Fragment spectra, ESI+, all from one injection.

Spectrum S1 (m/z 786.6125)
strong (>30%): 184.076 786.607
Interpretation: Composition C44H85NO8P+; not identified further. Likely class: Glycerophospholipids. Confidence 1.00. Elutes at 17.9 min.

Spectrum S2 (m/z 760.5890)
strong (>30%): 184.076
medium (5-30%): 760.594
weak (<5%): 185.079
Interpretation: Likely formula C42H82NO8P ([M+H]+, ion C42H83NO8P+). Confidence 0.96. Elutes at 18.3 min.

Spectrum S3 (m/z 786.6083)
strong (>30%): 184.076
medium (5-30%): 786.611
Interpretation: Composition C44H85NO8P+; not identified further. Likely class: Glycerophospholipids. Confidence 0.99. Elutes at 19.1 min.

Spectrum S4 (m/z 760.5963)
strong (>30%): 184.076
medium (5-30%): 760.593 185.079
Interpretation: Likely formula C42H82NO8P ([M+H]+, ion C42H83NO8P+). Likely class: Glycerophospholipids. Confidence 0.98. Elutes at 19.8 min.

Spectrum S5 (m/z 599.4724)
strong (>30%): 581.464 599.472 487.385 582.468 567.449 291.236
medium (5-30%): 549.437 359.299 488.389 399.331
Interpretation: Ion formula probably C38H63O5+. Confidence 0.69. Elutes at 20.4 min.
Fragment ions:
- m/z 291.236 C19H31O2+
- m/z 359.299 C24H39O2+
- m/z 399.331 C27H43O2+
- m/z 487.385 C31H51O4+
- m/z 549.437 C37H57O3+
- m/z 567.449 C37H59O4+
- m/z 581.464 C38H61O4+
- m/z 599.472 C38H63O5+ precursor

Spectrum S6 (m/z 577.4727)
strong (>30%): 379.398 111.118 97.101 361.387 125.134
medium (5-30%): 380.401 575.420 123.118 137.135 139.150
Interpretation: [M+H]+ of C32H64O8; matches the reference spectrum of CC(O)CCCCCCCCCCCCCCCCCCCCCC(O)CCOC1OC(CO)C(O)C(O)C1O. Branching and double-bond position are not determined by this spectrum. Elutes at 22.1 min.
Fragment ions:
- m/z 97.101 C7H13+
- m/z 111.118 C8H15+
- m/z 123.118 C9H15+
- m/z 125.134 C9H17+
- m/z 137.135 C10H17+
- m/z 139.150 C10H19+
- m/z 379.398 C26H51O+

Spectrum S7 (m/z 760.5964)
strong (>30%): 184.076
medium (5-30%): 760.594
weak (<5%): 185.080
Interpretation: Likely formula C42H82NO8P ([M+H]+, ion C42H83NO8P+). Confidence 0.98. Elutes at 29.8 min.

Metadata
Organism or sample type: Desmonostoc sp.
Mass spectrometer: impact
Fraction: BA7
Strain: Cc2 (strain 142)
Study: Fractionation of strain 142 and 5
Repository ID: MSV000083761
